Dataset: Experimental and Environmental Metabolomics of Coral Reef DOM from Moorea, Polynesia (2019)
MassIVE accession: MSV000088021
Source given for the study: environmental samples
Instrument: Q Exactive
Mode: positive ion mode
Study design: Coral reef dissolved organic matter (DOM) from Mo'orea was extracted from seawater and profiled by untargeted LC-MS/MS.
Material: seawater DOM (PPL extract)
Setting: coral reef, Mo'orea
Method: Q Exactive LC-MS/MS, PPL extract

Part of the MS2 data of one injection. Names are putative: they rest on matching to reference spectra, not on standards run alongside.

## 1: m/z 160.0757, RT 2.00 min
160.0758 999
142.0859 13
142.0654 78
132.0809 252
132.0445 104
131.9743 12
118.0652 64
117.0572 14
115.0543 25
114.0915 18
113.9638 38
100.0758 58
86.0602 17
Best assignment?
The ion is C10H10NO+. Estimated probability 1.00.
Peak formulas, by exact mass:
m/z 115.0543 C9H7+
m/z 118.0652 C8H8N+
m/z 132.0445 C8H6NO+
m/z 132.0809 C9H10N+
m/z 142.0654 C10H8N+
m/z 160.0758 precursor

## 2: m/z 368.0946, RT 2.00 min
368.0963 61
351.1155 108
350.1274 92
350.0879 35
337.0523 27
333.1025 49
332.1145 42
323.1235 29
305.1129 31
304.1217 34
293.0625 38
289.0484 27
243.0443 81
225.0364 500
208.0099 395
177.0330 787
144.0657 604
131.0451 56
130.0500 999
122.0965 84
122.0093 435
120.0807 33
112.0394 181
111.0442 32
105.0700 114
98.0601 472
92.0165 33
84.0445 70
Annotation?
Ion C12H22N3O6S2+, likely [M+H]+ of C12H21N3O6S2; structure open. Estimated probability 0.94.
Peak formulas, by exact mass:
m/z 84.0445 C4H6NO+
m/z 98.0601 C5H8NO+
m/z 105.0700 C8H9+
m/z 112.0394 C5H6NO2+
m/z 122.0965 C8H12N+
m/z 130.0500 C5H8NO3+
m/z 131.0451 C4H7N2O3+
m/z 144.0657 C6H10NO3+
m/z 177.0330 C5H9N2O3S+
m/z 208.0099 C6H10NO3S2+
m/z 225.0364 C6H13N2O3S2+
m/z 243.0443 C9H11N2O4S+
m/z 368.0963 precursor
Chance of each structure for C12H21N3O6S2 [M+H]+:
21% CNC(CCC(=O)NC(CSSC)C(=O)NCC(=O)O)C(=O)O (in silico)
79% none of these

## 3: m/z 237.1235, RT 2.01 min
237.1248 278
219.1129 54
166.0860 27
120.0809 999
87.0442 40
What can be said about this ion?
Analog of Phenylalanine (NC(Cc1ccccc1)C(=O)O); mass difference +71.0371, +C3H5NO. That gives C12H16N2O3 ([M+H]+). The link is tentative.
Peak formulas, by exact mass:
m/z 120.0809 C8H10N+
m/z 166.0860 C9H12NO2+
m/z 219.1129 C12H15N2O2+
m/z 237.1248 precursor

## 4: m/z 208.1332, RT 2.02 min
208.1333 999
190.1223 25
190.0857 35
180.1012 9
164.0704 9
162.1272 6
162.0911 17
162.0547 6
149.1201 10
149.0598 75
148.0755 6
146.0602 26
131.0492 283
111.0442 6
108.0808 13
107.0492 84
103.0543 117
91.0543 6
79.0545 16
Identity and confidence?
The ion is C12H18NO2+. Estimated probability 1.00.
Peak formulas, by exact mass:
m/z 79.0545 C6H7+
m/z 103.0543 C8H7+
m/z 107.0492 C7H7O+
m/z 108.0808 C7H10N+
m/z 131.0492 C9H7O+
m/z 146.0602 C9H8NO+
m/z 149.0598 C9H9O2+
m/z 162.0911 C10H12NO+
m/z 190.1223 C12H16NO+
m/z 208.1333 precursor

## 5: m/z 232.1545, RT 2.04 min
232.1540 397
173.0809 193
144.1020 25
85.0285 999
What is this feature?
The ion is C11H22NO4+. Estimated probability 1.00.
Peak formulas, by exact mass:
m/z 85.0285 C4H5O2+
m/z 173.0809 C8H13O4+
m/z 232.1540 precursor

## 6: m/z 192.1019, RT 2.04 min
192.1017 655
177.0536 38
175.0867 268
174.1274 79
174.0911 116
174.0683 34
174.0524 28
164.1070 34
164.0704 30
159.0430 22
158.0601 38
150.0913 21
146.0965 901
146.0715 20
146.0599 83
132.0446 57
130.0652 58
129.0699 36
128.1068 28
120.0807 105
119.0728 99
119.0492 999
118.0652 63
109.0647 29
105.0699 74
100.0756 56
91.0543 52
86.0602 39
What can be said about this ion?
The ion is C11H14NO2+. May be an in-source fragment. Estimated probability 1.00.
Peak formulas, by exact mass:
m/z 91.0543 C7H7+
m/z 100.0756 C5H10NO+
m/z 105.0699 C8H9+
m/z 118.0652 C8H8N+
m/z 119.0492 C8H7O+
m/z 120.0807 C8H10N+
m/z 130.0652 C9H8N+
m/z 132.0446 C8H6NO+
m/z 146.0599 C9H8NO+
m/z 146.0965 C10H12N+
m/z 174.0911 C11H12NO+
m/z 192.1017 precursor

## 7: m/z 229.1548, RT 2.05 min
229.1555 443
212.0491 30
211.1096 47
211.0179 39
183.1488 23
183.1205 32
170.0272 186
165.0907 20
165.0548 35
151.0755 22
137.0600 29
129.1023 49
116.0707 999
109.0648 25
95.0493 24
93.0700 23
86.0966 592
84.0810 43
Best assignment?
Ion C11H21N2O3+, likely [M+H]+ of C11H20N2O3; structure open. Estimated probability 0.94.
Peak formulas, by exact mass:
m/z 84.0810 C5H10N+
m/z 86.0966 C5H12N+
m/z 116.0707 C5H10NO2+
m/z 129.1023 C6H13N2O+
m/z 229.1555 precursor
Chance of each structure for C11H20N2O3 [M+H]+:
27% H-Ile-Pro-OH, CCC(C)C(N)C(=O)N1CCCC1C(=O)O
17% Leucylproline, CC(C)CC(N)C(=O)N1CCCC1C(=O)O
56% none of these

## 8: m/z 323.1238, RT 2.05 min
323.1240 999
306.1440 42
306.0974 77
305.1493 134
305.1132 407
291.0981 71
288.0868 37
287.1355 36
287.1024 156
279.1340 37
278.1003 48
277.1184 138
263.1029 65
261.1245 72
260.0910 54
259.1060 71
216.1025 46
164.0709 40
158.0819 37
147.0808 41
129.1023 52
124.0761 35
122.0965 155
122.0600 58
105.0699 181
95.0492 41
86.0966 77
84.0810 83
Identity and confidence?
The ion is C15H19N2O6+. Estimated probability 0.95.
Peak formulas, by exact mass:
m/z 84.0810 C5H10N+
m/z 86.0966 C5H12N+
m/z 95.0492 C6H7O+
m/z 105.0699 C8H9+
m/z 122.0600 C7H8NO+
m/z 122.0965 C8H12N+
m/z 124.0761 C7H10NO+
m/z 129.1023 C6H13N2O+
m/z 147.0808 C10H11O+
m/z 158.0819 C7H12NO3+
m/z 164.0709 C9H10NO2+
m/z 216.1025 C13H14NO2+
m/z 259.1060 C11H17NO6+•
m/z 260.0910 C14H14NO4+
m/z 263.1029 C13H15N2O4+
m/z 277.1184 C14H17N2O4+
m/z 279.1340 C14H19N2O4+
m/z 287.1024 C15H15N2O4+
m/z 288.0868 C15H14NO5+
m/z 291.0981 C14H15N2O5+
m/z 305.1132 C15H17N2O5+
m/z 306.0974 C15H16NO6+
m/z 323.1240 precursor

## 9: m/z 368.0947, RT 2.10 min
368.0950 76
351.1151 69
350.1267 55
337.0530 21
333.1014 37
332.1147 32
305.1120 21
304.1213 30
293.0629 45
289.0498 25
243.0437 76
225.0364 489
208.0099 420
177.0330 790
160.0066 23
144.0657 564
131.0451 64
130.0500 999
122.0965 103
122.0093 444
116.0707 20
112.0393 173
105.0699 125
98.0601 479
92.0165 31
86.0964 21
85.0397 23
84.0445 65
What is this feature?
Ion C12H22N3O6S2+, likely [M+H]+ of C12H21N3O6S2; structure open. Estimated probability 0.94.
Peak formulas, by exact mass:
m/z 84.0445 C4H6NO+
m/z 98.0601 C5H8NO+
m/z 105.0699 C8H9+
m/z 112.0393 C5H6NO2+
m/z 122.0965 C8H12N+
m/z 130.0500 C5H8NO3+
m/z 131.0451 C4H7N2O3+
m/z 144.0657 C6H10NO3+
m/z 177.0330 C5H9N2O3S+
m/z 208.0099 C6H10NO3S2+
m/z 225.0364 C6H13N2O3S2+
m/z 243.0437 C9H11N2O4S+
m/z 293.0629 C10H17N2O4S2+
m/z 368.0950 precursor
Chance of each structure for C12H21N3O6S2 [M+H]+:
21% CNC(CCC(=O)NC(CSSC)C(=O)NCC(=O)O)C(=O)O (in silico)
79% none of these

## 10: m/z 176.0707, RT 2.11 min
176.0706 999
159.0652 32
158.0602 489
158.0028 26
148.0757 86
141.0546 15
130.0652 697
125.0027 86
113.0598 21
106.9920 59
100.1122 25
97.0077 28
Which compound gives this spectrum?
Ion C10H10NO2+, likely [M+H]+ of C10H9NO2; structure open. Estimated probability 0.93.
Peak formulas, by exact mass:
m/z 130.0652 C9H8N+
m/z 148.0757 C9H10NO+
m/z 158.0602 C10H8NO+
m/z 176.0706 precursor

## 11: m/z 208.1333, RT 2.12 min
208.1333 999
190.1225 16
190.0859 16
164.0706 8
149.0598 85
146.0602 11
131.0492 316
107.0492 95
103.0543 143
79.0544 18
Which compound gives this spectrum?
The ion is C12H18NO2+. Estimated probability 1.00.
Peak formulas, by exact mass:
m/z 79.0544 C6H7+
m/z 103.0543 C8H7+
m/z 107.0492 C7H7O+
m/z 131.0492 C9H7O+
m/z 149.0598 C9H9O2+
m/z 190.1225 C12H16NO+
m/z 208.1333 precursor

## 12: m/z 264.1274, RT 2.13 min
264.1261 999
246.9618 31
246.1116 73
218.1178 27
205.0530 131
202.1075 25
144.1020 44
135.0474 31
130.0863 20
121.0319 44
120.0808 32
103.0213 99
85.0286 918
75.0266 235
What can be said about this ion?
The ion is C11H22NO4S+. Class: Fatty Acyls. Estimated probability 0.96.
Peak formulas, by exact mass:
m/z 75.0266 C3H7S+
m/z 85.0286 C4H5O2+
m/z 103.0213 C4H7OS+
m/z 121.0319 C4H9O2S+
m/z 144.1020 C7H14NO2+
m/z 205.0530 C8H13O4S+
m/z 264.1261 precursor

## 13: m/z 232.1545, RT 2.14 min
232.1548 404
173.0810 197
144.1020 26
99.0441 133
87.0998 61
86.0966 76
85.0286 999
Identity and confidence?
[M+H]+ of CAR 4:0, C11H21NO4 (rule-based lipid annotation).
Peak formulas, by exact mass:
m/z 85.0286 C4H5O2+
m/z 86.0966 C5H12N+
m/z 99.0441 C5H7O2+
m/z 173.0810 C8H13O4+
m/z 232.1548 precursor

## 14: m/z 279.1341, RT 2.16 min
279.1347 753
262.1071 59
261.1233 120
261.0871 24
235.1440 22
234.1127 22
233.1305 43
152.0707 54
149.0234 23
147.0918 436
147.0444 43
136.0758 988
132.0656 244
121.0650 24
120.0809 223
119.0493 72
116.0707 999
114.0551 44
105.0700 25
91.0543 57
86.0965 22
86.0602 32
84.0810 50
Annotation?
Formula C14H18N2O4, ion [M+H]+. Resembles tyrosyl-proline (NC(Cc1ccc(O)cc1)C(=O)N1CCCC1C(=O)O) but not peak for peak; possibly an isomer.
Peak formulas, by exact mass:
m/z 84.0810 C5H10N+
m/z 86.0965 C5H12N+
m/z 91.0543 C7H7+
m/z 114.0551 C5H8NO2+
m/z 116.0707 C5H10NO2+
m/z 119.0493 C8H7O+
m/z 120.0809 C8H10N+
m/z 121.0650 C8H9O+
m/z 132.0656 C5H10NO3+
m/z 136.0758 C8H10NO+
m/z 147.0444 C9H7O2+
m/z 234.1127 C13H16NO3+
m/z 262.1071 C14H16NO4+
m/z 279.1347 precursor

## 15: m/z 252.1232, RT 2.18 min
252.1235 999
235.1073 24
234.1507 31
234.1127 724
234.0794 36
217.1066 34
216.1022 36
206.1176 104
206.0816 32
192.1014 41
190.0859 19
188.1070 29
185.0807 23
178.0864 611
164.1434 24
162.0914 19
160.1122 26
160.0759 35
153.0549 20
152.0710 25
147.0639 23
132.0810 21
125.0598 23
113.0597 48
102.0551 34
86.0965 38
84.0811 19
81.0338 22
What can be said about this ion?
Ion C13H18NO4+, likely [M+H]+ of C13H17NO4; structure open. Estimated probability 0.88.
Peak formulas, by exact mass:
m/z 86.0965 C5H12N+
m/z 102.0551 C4H8NO2+
m/z 113.0597 C6H9O2+
m/z 160.0759 C10H10NO+
m/z 178.0864 C10H12NO2+
m/z 192.1014 C11H14NO2+
m/z 206.0816 C11H12NO3+
m/z 206.1176 C12H16NO2+
m/z 216.1022 C13H14NO2+
m/z 234.1127 C13H16NO3+
m/z 252.1235 precursor

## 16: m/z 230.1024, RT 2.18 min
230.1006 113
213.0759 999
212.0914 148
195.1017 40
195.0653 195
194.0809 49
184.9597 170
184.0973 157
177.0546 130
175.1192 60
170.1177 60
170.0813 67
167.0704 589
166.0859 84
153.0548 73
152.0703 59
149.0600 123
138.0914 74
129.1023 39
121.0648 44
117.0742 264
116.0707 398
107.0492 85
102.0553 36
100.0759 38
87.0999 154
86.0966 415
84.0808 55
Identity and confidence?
The ion is C10H16NO5+. Estimated probability 1.00.
Peak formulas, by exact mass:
m/z 84.0808 C5H10N+
m/z 86.0966 C5H12N+
m/z 107.0492 C7H7O+
m/z 116.0707 C5H10NO2+
m/z 121.0648 C8H9O+
m/z 138.0914 C8H12NO+
m/z 149.0600 C9H9O2+
m/z 152.0703 C8H10NO2+
m/z 153.0548 C8H9O3+
m/z 166.0859 C9H12NO2+
m/z 167.0704 C9H11O3+
m/z 170.0813 C8H12NO3+
m/z 177.0546 C10H9O3+
m/z 184.0973 C9H14NO3+
m/z 194.0809 C10H12NO3+
m/z 195.0653 C10H11O4+
m/z 212.0914 C10H14NO4+
m/z 213.0759 C10H13O5+
m/z 230.1006 precursor

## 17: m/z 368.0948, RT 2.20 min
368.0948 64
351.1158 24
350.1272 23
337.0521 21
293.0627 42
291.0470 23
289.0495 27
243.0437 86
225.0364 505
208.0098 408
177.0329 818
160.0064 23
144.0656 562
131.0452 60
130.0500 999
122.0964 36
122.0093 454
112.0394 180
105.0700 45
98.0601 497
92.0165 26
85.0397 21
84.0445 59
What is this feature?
Ion C12H22N3O6S2+, likely [M+H]+ of C12H21N3O6S2; structure open. Estimated probability 0.94.
Peak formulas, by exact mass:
m/z 84.0445 C4H6NO+
m/z 98.0601 C5H8NO+
m/z 105.0700 C8H9+
m/z 112.0394 C5H6NO2+
m/z 130.0500 C5H8NO3+
m/z 131.0452 C4H7N2O3+
m/z 144.0656 C6H10NO3+
m/z 177.0329 C5H9N2O3S+
m/z 208.0098 C6H10NO3S2+
m/z 225.0364 C6H13N2O3S2+
m/z 243.0437 C9H11N2O4S+
m/z 293.0627 C10H17N2O4S2+
m/z 368.0948 precursor
Chance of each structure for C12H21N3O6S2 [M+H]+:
21% CNC(CCC(=O)NC(CSSC)C(=O)NCC(=O)O)C(=O)O (in silico)
79% none of these

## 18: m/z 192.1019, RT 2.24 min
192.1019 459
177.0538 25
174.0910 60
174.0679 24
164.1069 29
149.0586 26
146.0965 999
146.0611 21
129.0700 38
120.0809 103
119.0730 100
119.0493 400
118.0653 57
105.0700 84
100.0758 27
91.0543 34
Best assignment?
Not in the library, but it fragments like 2-Hydroxy-N-phenylpropanamide (CC(O)C(=O)Nc1ccccc1) offset by +26.0157 = +C2H2. Likely C11H13NO2, observed as [M+H]+. Treat the relationship as a lead only.
Peak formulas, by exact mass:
m/z 105.0700 C8H9+
m/z 118.0653 C8H8N+
m/z 120.0809 C8H10N+
m/z 129.0700 C10H9+
m/z 146.0611 C9H8NO+
m/z 146.0965 C10H12N+
m/z 174.0910 C11H12NO+
m/z 192.1019 precursor

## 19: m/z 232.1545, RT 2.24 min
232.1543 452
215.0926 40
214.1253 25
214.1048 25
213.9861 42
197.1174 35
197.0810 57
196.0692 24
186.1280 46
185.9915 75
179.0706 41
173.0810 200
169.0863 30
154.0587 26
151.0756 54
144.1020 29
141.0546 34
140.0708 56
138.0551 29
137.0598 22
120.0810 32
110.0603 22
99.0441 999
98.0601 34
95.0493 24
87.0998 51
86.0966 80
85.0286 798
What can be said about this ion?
CAR 4:0, C11H21NO4, [M+H]+; acylcarnitine by its class-specific fragments.
Peak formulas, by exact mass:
m/z 85.0286 C4H5O2+
m/z 86.0966 C5H12N+
m/z 99.0441 C5H7O2+
m/z 151.0756 C9H11O2+
m/z 173.0810 C8H13O4+
m/z 232.1543 precursor

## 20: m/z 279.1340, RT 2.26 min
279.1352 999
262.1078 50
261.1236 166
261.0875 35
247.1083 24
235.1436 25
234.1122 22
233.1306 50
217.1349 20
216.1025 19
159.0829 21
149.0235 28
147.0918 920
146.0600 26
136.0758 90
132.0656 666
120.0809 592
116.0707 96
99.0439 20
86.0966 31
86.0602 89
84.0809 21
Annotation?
Ion formula probably C14H19N2O4+. Estimated probability 0.88.
Peak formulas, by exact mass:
m/z 86.0602 C4H8NO+
m/z 116.0707 C5H10NO2+
m/z 120.0809 C8H10N+
m/z 132.0656 C5H10NO3+
m/z 136.0758 C8H10NO+
m/z 147.0918 C9H11N2+
m/z 261.1236 C14H17N2O3+
m/z 262.1078 C14H16NO4+
m/z 279.1352 precursor
